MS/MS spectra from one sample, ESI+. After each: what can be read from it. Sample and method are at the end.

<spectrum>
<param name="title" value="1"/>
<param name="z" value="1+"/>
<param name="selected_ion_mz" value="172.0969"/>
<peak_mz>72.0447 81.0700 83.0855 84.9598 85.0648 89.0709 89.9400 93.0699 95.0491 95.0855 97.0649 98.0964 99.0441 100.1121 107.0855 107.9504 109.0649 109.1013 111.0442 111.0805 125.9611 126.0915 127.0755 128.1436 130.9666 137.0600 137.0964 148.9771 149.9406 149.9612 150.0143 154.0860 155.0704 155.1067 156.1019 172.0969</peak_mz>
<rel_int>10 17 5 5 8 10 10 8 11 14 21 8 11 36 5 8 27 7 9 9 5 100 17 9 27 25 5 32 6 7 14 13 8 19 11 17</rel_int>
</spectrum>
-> The ion is C8H14NO3+. Elutes at 1.6 min.
Peak formulas, by exact mass: m/z 172.0969 C8H14NO3+ (precursor); m/z 155.0704 C8H11O3+; m/z 154.0860 C8H12NO2+; m/z 137.0600 C8H9O2+; m/z 127.0755 C7H11O2+; m/z 126.0915 C7H12NO+; m/z 111.0805 C7H11O+; m/z 111.0442 C6H7O2+; m/z 109.0649 C7H9O+; m/z 100.1121 C6H14N+; m/z 99.0441 C5H7O2+; m/z 98.0964 C6H12N+; m/z 97.0649 C6H9O+; m/z 95.0855 C7H11+; m/z 95.0491 C6H7O+; m/z 93.0699 C7H9+; m/z 85.0648 C5H9O+; m/z 83.0855 C6H11+; m/z 81.0700 C6H9+; m/z 72.0447 C3H6NO+

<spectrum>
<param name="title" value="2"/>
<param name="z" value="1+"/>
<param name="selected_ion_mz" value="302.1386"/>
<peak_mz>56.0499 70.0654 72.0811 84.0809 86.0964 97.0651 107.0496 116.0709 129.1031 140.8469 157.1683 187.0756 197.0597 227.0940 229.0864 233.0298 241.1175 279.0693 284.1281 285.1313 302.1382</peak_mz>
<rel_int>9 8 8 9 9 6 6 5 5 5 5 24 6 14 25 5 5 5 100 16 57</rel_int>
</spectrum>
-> C17H20NO4+; most likely C17H19NO4 as [M+H]+. No structure assigned. Likely class: Phenanthrenes and derivatives. Elutes at 1.7 min.
Peak formulas, by exact mass: m/z 302.1382 C17H20NO4+ (precursor); m/z 284.1281 C17H18NO3+; m/z 229.0864 C14H13O3+; m/z 227.0940 C14H13NO2+•; m/z 197.0597 C13H9O2+; m/z 187.0756 C12H11O2+; m/z 116.0709 C5H10NO2+; m/z 107.0496 C7H7O+; m/z 97.0651 C6H9O+; m/z 86.0964 C5H12N+; m/z 84.0809 C5H10N+; m/z 72.0811 C4H10N+; m/z 70.0654 C4H8N+; m/z 56.0499 C3H6N+
Candidates for C17H19NO4 [M+H]+, with the chance of each: 42% Noroxycodone, COc1ccc2c3c1OC1C(=O)CCC4(O)C(C2)NCCC314; 9% Oxymorphone, CN1CCC23c4c5ccc(O)c4OC2C(=O)CCC3(O)C1C5; 8% COc1ccc2c3c1OC1C(=O)CCC4C(NCCC314)C2O; 6% COc1ccc2c3c1OC1C(O)CCC4(O)C5N(C)C25CC314; 5% CC1CC(=O)C2Oc3c(O)ccc4c3C23CCNC(C4)C13O; 30% none of these

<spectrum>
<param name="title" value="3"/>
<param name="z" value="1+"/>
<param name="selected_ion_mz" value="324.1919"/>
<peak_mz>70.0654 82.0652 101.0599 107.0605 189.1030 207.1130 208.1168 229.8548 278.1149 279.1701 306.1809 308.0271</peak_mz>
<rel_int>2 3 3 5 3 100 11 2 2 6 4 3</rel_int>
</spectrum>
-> Best ion formula, uncertain: C16H26N3O4+. Elutes at 1.8 min.
Peak formulas, by exact mass: m/z 279.1701 C15H23N2O3+; m/z 207.1130 C11H15N2O2+; m/z 107.0605 C6H7N2+

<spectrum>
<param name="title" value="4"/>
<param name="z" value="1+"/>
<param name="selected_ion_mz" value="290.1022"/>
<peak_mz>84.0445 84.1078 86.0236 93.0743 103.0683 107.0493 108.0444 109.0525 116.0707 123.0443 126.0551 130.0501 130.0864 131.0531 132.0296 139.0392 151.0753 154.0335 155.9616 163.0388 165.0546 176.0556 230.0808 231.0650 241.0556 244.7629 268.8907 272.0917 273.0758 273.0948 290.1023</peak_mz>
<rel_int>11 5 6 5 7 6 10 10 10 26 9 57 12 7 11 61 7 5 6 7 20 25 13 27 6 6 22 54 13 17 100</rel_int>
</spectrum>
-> The ion is C15H16NO5+. Elutes at 1.8 min.
Peak formulas, by exact mass: m/z 290.1023 C15H16NO5+ (precursor); m/z 273.0758 C15H13O5+; m/z 272.0917 C15H14NO4+; m/z 231.0650 C13H11O4+; m/z 230.0808 C13H12NO3+; m/z 176.0556 C6H10NO5+; m/z 165.0546 C9H9O3+; m/z 163.0388 C9H7O3+; m/z 151.0753 C9H11O2+; m/z 139.0392 C7H7O3+; m/z 132.0296 C4H6NO4+; m/z 130.0501 C5H8NO3+; m/z 126.0551 C6H8NO2+; m/z 123.0443 C7H7O2+; m/z 116.0707 C5H10NO2+; m/z 109.0525 C6H7NO+•; m/z 108.0444 C6H6NO+; m/z 107.0493 C7H7O+; m/z 86.0236 C3H4NO2+; m/z 84.0445 C4H6NO+

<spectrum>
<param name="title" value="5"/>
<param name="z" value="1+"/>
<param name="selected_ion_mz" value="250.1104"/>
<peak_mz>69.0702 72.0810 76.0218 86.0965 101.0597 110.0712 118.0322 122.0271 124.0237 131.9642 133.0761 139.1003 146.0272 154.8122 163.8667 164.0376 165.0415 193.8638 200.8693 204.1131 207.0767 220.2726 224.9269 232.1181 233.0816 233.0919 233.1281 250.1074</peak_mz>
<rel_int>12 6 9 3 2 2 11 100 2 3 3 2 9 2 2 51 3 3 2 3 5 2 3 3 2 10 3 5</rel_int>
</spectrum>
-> C10H20NO4S+; most likely C10H19NO4S as [M+H]+. No structure assigned. Likely class: Carboxylic acids and derivatives. Elutes at 1.8 min.
Peak formulas, by exact mass: m/z 164.0376 C5H10NO3S+; m/z 146.0272 C5H8NO2S+; m/z 122.0271 C3H8NO2S+; m/z 118.0322 C4H8NOS+; m/z 76.0218 C2H6NS+; m/z 72.0810 C4H10N+; m/z 69.0702 C5H9+
Candidates for C10H19NO4S [M+H]+, with the chance of each: 17% N-acetylfelinine*, CC(=O)NC(CSC(C)(C)CCO)C(=O)O; 4% CC(=O)NC(CSCCC(C)(C)O)C(=O)O; 79% none of these

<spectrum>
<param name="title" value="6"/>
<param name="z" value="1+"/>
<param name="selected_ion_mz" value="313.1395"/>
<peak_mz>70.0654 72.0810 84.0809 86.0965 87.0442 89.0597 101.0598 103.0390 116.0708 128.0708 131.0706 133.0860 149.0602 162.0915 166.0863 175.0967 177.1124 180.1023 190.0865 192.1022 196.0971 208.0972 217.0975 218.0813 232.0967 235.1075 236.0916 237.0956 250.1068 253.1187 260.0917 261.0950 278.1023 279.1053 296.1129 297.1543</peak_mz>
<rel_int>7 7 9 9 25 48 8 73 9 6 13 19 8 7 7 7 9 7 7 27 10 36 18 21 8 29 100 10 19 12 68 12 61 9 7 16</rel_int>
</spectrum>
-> The ion is C14H21N2O6+. Elutes at 2.0 min.
Peak formulas, by exact mass: m/z 296.1129 C14H18NO6+; m/z 278.1023 C14H16NO5+; m/z 260.0917 C14H14NO4+; m/z 253.1187 C12H17N2O4+; m/z 250.1068 C13H16NO4+; m/z 236.0916 C12H14NO4+; m/z 235.1075 C12H15N2O3+; m/z 232.0967 C13H14NO3+; m/z 218.0813 C12H12NO3+; m/z 217.0975 C12H13N2O2+; m/z 208.0972 C11H14NO3+; m/z 196.0971 C10H14NO3+; m/z 192.1022 C11H14NO2+; m/z 190.0865 C11H12NO2+; m/z 180.1023 C10H14NO2+; m/z 177.1124 C8H17O4+; m/z 175.0967 C8H15O4+; m/z 166.0863 C9H12NO2+; m/z 162.0915 C10H12NO+; m/z 149.0602 C9H9O2+; m/z 133.0860 C6H13O3+; m/z 131.0706 C6H11O3+; m/z 128.0708 C6H10NO2+; m/z 116.0708 C5H10NO2+; m/z 103.0390 C4H7O3+; m/z 101.0598 C5H9O2+; m/z 89.0597 C4H9O2+; m/z 87.0442 C4H7O2+; m/z 86.0965 C5H12N+; m/z 84.0809 C5H10N+; m/z 72.0810 C4H10N+; m/z 70.0654 C4H8N+

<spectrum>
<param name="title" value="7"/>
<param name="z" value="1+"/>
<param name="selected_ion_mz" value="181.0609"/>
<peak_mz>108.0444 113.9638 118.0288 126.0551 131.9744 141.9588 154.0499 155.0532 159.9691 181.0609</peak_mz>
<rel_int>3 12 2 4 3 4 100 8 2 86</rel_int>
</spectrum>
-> C8H9N2O3+; most likely C8H8N2O3 as [M+H]+. No structure assigned. Likely class: Pyridines and derivatives. Elutes at 2.0 min.
Peak formulas, by exact mass: m/z 181.0609 C8H9N2O3+ (precursor); m/z 154.0499 C7H8NO3+
Candidates for C8H8N2O3 [M+H]+, with the chance of each: 7% 6-carbamoyl-2-methylpyridine-3-carboxylic acid, Cc1nc(C(N)=O)ccc1C(=O)O; 5% Cc1cc(C(=O)O)cc(C(N)=O)n1 (in silico); 3% 2-(6-carbamoyl-3-pyridinyl)acetic acid, NC(=O)c1ccc(CC(=O)O)cn1; 85% none of these

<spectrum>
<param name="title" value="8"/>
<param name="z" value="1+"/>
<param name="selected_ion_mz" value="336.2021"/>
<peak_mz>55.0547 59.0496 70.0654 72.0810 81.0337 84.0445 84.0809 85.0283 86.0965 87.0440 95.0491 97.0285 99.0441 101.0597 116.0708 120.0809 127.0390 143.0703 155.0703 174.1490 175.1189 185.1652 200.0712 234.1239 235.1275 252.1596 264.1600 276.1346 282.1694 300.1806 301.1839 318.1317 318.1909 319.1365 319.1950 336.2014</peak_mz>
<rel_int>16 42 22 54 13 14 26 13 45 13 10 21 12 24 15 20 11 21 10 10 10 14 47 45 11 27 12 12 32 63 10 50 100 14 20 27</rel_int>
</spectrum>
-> Best ion formula, uncertain: C15H30NO7+. Elutes at 2.1 min.
Peak formulas, by exact mass: m/z 336.2014 C15H30NO7+ (precursor); m/z 318.1909 C15H28NO6+; m/z 300.1806 C15H26NO5+; m/z 282.1694 C15H24NO4+; m/z 264.1600 C15H22NO3+; m/z 252.1596 C14H22NO3+; m/z 174.1490 C9H20NO2+; m/z 155.0703 C8H11O3+; m/z 143.0703 C7H11O3+; m/z 127.0390 C6H7O3+; m/z 120.0809 C8H10N+; m/z 116.0708 C5H10NO2+; m/z 101.0597 C5H9O2+; m/z 99.0441 C5H7O2+; m/z 97.0285 C5H5O2+; m/z 95.0491 C6H7O+; m/z 87.0440 C4H7O2+; m/z 86.0965 C5H12N+; m/z 85.0283 C4H5O2+; m/z 84.0809 C5H10N+; m/z 84.0445 C4H6NO+; m/z 81.0337 C5H5O+; m/z 72.0810 C4H10N+; m/z 70.0654 C4H8N+; m/z 59.0496 C3H7O+; m/z 55.0547 C4H7+

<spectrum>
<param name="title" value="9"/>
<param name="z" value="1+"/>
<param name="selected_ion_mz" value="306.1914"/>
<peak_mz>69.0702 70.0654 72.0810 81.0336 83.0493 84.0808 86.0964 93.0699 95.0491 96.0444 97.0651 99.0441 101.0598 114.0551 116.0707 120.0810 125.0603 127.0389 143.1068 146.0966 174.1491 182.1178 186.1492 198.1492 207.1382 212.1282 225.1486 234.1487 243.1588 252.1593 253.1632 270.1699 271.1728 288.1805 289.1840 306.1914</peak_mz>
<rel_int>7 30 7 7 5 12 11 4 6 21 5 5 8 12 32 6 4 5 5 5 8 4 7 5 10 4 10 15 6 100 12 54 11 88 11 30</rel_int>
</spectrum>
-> C14H28NO6+; most likely C14H27NO6 as [M+H]+. No structure assigned. Elutes at 2.2 min.
Peak formulas, by exact mass: m/z 306.1914 C14H28NO6+ (precursor); m/z 288.1805 C14H26NO5+; m/z 270.1699 C14H24NO4+; m/z 252.1593 C14H22NO3+; m/z 243.1588 C13H23O4+; m/z 234.1487 C14H20NO2+; m/z 225.1486 C13H21O3+; m/z 212.1282 C11H18NO3+; m/z 207.1382 C13H19O2+; m/z 198.1492 C11H20NO2+; m/z 186.1492 C10H20NO2+; m/z 174.1491 C9H20NO2+; m/z 146.0966 C10H12N+; m/z 143.1068 C8H15O2+; m/z 127.0389 C6H7O3+; m/z 125.0603 C7H9O2+; m/z 120.0810 C8H10N+; m/z 116.0707 C5H10NO2+; m/z 114.0551 C5H8NO2+; m/z 101.0598 C5H9O2+; m/z 99.0441 C5H7O2+; m/z 97.0651 C6H9O+; m/z 96.0444 C5H6NO+; m/z 95.0491 C6H7O+; m/z 93.0699 C7H9+; m/z 86.0964 C5H12N+; m/z 84.0808 C5H10N+; m/z 83.0493 C5H7O+; m/z 81.0336 C5H5O+; m/z 72.0810 C4H10N+; m/z 70.0654 C4H8N+; m/z 69.0702 C5H9+

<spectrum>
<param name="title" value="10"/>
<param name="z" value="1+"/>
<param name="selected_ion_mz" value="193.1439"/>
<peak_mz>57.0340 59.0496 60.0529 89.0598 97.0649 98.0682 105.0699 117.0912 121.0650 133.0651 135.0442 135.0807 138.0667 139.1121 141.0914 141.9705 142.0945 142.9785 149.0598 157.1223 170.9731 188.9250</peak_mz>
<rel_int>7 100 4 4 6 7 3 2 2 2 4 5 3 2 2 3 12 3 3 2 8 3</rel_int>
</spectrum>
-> C9H21O4+; most likely C9H20O4 as [M+H]+. No structure assigned. Likely class: Organooxygen compounds. Elutes at 2.2 min.
Peak formulas, by exact mass: m/z 97.0649 C6H9O+; m/z 59.0496 C3H7O+; m/z 57.0340 C3H5O+
Candidates for C9H20O4 [M+H]+, with the chance of each: 33% 2-[2-(2-hydroxypropoxy)propoxy]propan-1-ol, CC(O)COC(C)COC(C)CO; 28% 3-[3-(3-hydroxypropoxy)propoxy]propan-1-ol, OCCCOCCCOCCCO; 5% 1-[2-(2-hydroxypropoxy)propoxy]propan-2-ol, CC(O)COCC(C)OCC(C)O; 34% none of these

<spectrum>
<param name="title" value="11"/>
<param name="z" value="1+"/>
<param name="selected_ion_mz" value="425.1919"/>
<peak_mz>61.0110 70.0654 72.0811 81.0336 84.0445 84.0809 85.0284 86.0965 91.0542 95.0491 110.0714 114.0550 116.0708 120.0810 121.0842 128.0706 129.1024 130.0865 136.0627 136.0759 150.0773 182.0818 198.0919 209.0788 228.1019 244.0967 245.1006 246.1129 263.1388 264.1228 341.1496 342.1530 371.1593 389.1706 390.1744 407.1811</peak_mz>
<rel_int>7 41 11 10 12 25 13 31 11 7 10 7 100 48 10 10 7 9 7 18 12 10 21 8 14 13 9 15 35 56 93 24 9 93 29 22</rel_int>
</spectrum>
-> C20H29N2O8+; most likely C20H28N2O8 as [M+H]+. No structure assigned. Likely class: Carboxylic acids and derivatives. Elutes at 2.3 min.
Peak formulas, by exact mass: m/z 407.1811 C20H27N2O7+; m/z 389.1706 C20H25N2O6+; m/z 371.1593 C20H23N2O5+; m/z 341.1496 C19H21N2O4+; m/z 264.1228 C14H18NO4+; m/z 263.1388 C14H19N2O3+; m/z 246.1129 C14H16NO3+; m/z 244.0967 C14H14NO3+; m/z 228.1019 C14H14NO2+; m/z 198.0919 C13H12NO+; m/z 182.0818 C9H12NO3+; m/z 136.0759 C8H10NO+; m/z 130.0865 C6H12NO2+; m/z 129.1024 C6H13N2O+; m/z 128.0706 C6H10NO2+; m/z 120.0810 C8H10N+; m/z 116.0708 C5H10NO2+; m/z 114.0550 C5H8NO2+; m/z 95.0491 C6H7O+; m/z 91.0542 C7H7+; m/z 86.0965 C5H12N+; m/z 85.0284 C4H5O2+; m/z 84.0809 C5H10N+; m/z 84.0445 C4H6NO+; m/z 81.0336 C5H5O+; m/z 72.0811 C4H10N+; m/z 70.0654 C4H8N+
Candidates for C20H28N2O8 [M+H]+, with the chance of each: 13% O=C(CNC(Cc1ccccc1)C(=O)N1CCCC1C(=O)O)C(O)C(O)C(O)CO (in silico); 4% O=C(O)C1CCCN1C(=O)C(Cc1ccccc1)NCC1(O)OC(CO)C(O)C1O (in silico); 83% none of these

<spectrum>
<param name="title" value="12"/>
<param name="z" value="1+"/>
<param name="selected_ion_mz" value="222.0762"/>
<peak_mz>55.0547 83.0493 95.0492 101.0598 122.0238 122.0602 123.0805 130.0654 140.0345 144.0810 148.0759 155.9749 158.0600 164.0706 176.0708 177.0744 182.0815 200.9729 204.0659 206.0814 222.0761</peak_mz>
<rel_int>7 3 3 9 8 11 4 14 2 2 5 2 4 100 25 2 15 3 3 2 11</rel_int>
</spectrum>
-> The ion is C11H12NO4+. Elutes at 2.3 min.
Peak formulas, by exact mass: m/z 222.0761 C11H12NO4+ (precursor); m/z 176.0708 C10H10NO2+; m/z 164.0706 C9H10NO2+; m/z 158.0600 C10H8NO+; m/z 148.0759 C9H10NO+; m/z 130.0654 C9H8N+; m/z 123.0805 C8H11O+; m/z 122.0602 C7H8NO+; m/z 122.0238 C6H4NO2+; m/z 101.0598 C5H9O2+; m/z 55.0547 C4H7+

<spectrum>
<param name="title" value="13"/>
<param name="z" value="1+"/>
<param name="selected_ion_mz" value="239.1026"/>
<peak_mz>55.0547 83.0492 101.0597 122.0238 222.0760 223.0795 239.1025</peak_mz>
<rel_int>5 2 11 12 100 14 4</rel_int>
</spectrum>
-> The ion is C11H15N2O4+. Elutes at 2.3 min.
Peak formulas, by exact mass: m/z 239.1025 C11H15N2O4+ (precursor); m/z 222.0760 C11H12NO4+; m/z 122.0238 C6H4NO2+; m/z 101.0597 C5H9O2+; m/z 55.0547 C4H7+

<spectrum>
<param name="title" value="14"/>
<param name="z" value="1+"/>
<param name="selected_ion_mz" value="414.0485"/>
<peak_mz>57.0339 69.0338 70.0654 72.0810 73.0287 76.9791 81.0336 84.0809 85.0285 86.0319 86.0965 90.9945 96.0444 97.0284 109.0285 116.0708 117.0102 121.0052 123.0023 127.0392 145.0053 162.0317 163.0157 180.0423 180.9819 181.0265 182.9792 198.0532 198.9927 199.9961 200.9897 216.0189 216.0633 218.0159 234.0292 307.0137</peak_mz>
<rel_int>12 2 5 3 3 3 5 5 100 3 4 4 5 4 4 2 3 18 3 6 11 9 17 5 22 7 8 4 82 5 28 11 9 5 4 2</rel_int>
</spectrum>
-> The ion is C12H23Cl3NO8+. Likely class: Organooxygen compounds. Elutes at 2.4 min.
Peak formulas, by exact mass: m/z 234.0292 C6H14Cl2NO4+; m/z 216.0633 C6H15ClNO5+; m/z 216.0189 C6H12Cl2NO3+; m/z 198.9927 C6H9Cl2O3+; m/z 198.0532 C6H13ClNO4+; m/z 181.0265 C6H10ClO4+; m/z 180.9819 C6H7Cl2O2+; m/z 180.0423 C6H11ClNO3+; m/z 163.0157 C6H8ClO3+; m/z 162.0317 C6H9ClNO2+; m/z 145.0053 C6H6ClO2+; m/z 127.0392 C6H7O3+; m/z 121.0052 C4H6ClO2+; m/z 109.0285 C6H5O2+; m/z 85.0285 C4H5O2+; m/z 81.0336 C5H5O+; m/z 57.0339 C3H5O+

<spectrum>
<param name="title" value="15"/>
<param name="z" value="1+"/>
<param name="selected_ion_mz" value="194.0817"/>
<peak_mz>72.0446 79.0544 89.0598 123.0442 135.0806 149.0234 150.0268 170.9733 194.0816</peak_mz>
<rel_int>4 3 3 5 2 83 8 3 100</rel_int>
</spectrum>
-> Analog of N-ethyl-4-methoxybenzamide (CCNC(=O)c1ccc(OC)cc1); mass difference +13.9793, +O -H2. That gives C10H11NO3 ([M+H]+). Reads as CH2 oxidized to a carbonyl. Treat the relationship as a lead only. Elutes at 2.5 min.
Peak formulas, by exact mass: m/z 194.0816 C10H12NO3+ (precursor); m/z 149.0234 C8H5O3+; m/z 123.0442 C7H7O2+; m/z 79.0544 C6H7+; m/z 72.0446 C3H6NO+

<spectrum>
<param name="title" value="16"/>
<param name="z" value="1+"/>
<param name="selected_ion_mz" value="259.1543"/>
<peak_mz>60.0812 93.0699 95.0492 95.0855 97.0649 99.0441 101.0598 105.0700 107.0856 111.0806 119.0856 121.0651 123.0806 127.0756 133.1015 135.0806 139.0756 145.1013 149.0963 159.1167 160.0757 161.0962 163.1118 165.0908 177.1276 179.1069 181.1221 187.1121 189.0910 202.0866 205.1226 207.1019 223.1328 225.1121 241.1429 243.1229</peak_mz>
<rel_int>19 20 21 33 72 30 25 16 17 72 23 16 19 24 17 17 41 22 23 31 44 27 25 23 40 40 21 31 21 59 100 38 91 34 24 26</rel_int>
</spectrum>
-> The ion is best explained as C13H23O5+. Elutes at 2.5 min.
Peak formulas, by exact mass: m/z 243.1229 C12H19O5+; m/z 241.1429 C13H21O4+; m/z 225.1121 C12H17O4+; m/z 223.1328 C13H19O3+; m/z 207.1019 C12H15O3+; m/z 205.1226 C13H17O2+; m/z 189.0910 C12H13O2+; m/z 187.1121 C13H15O+; m/z 181.1221 C11H17O2+; m/z 179.1069 C11H15O2+; m/z 177.1276 C12H17O+; m/z 165.0908 C10H13O2+; m/z 163.1118 C11H15O+; m/z 161.0962 C11H13O+; m/z 159.1167 C12H15+; m/z 149.0963 C10H13O+; m/z 145.1013 C11H13+; m/z 139.0756 C8H11O2+; m/z 135.0806 C9H11O+; m/z 133.1015 C10H13+; m/z 127.0756 C7H11O2+; m/z 123.0806 C8H11O+; m/z 121.0651 C8H9O+; m/z 119.0856 C9H11+; m/z 111.0806 C7H11O+; m/z 107.0856 C8H11+; m/z 105.0700 C8H9+; m/z 101.0598 C5H9O2+; m/z 99.0441 C5H7O2+; m/z 97.0649 C6H9O+; m/z 95.0855 C7H11+; m/z 95.0492 C6H7O+; m/z 93.0699 C7H9+

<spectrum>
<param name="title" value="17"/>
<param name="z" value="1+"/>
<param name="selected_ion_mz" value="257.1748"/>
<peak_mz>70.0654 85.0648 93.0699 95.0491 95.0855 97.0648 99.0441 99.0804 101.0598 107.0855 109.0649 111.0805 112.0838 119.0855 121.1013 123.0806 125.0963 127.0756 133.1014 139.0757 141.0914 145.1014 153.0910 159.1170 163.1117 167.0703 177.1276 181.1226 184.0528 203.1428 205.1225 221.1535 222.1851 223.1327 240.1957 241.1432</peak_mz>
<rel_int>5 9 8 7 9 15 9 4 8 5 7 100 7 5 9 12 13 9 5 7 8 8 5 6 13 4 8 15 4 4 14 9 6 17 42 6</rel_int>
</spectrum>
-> The ion is C14H25O4+. Elutes at 2.5 min.
Peak formulas, by exact mass: m/z 241.1432 C13H21O4+; m/z 223.1327 C13H19O3+; m/z 221.1535 C14H21O2+; m/z 205.1225 C13H17O2+; m/z 203.1428 C14H19O+; m/z 181.1226 C11H17O2+; m/z 177.1276 C12H17O+; m/z 163.1117 C11H15O+; m/z 159.1170 C12H15+; m/z 153.0910 C9H13O2+; m/z 145.1014 C11H13+; m/z 141.0914 C8H13O2+; m/z 139.0757 C8H11O2+; m/z 133.1014 C10H13+; m/z 127.0756 C7H11O2+; m/z 125.0963 C8H13O+; m/z 123.0806 C8H11O+; m/z 121.1013 C9H13+; m/z 119.0855 C9H11+; m/z 111.0805 C7H11O+; m/z 109.0649 C7H9O+; m/z 107.0855 C8H11+; m/z 101.0598 C5H9O2+; m/z 99.0804 C6H11O+; m/z 99.0441 C5H7O2+; m/z 97.0648 C6H9O+; m/z 95.0855 C7H11+; m/z 95.0491 C6H7O+; m/z 93.0699 C7H9+; m/z 85.0648 C5H9O+

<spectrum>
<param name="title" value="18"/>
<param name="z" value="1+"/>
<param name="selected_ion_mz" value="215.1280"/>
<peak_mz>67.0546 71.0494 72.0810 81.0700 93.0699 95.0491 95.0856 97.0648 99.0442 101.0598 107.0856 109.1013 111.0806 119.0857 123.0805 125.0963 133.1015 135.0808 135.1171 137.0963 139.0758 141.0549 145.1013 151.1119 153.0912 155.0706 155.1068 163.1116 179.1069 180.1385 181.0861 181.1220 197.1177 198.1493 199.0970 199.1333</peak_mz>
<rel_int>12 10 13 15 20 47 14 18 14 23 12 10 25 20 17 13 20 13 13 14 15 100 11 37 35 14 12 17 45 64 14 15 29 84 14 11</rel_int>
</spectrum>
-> The ion is C11H19O4+. May be an in-source fragment. Elutes at 2.5 min.
Peak formulas, by exact mass: m/z 199.0970 C10H15O4+; m/z 197.1177 C11H17O3+; m/z 181.0861 C10H13O3+; m/z 179.1069 C11H15O2+; m/z 155.1068 C9H15O2+; m/z 155.0706 C8H11O3+; m/z 153.0912 C9H13O2+; m/z 151.1119 C10H15O+; m/z 141.0549 C7H9O3+; m/z 139.0758 C8H11O2+; m/z 137.0963 C9H13O+; m/z 135.1171 C10H15+; m/z 135.0808 C9H11O+; m/z 133.1015 C10H13+; m/z 125.0963 C8H13O+; m/z 123.0805 C8H11O+; m/z 119.0857 C9H11+; m/z 111.0806 C7H11O+; m/z 109.1013 C8H13+; m/z 107.0856 C8H11+; m/z 101.0598 C5H9O2+; m/z 99.0442 C5H7O2+; m/z 97.0648 C6H9O+; m/z 95.0856 C7H11+; m/z 95.0491 C6H7O+; m/z 93.0699 C7H9+; m/z 81.0700 C6H9+; m/z 71.0494 C4H7O+; m/z 67.0546 C5H7+
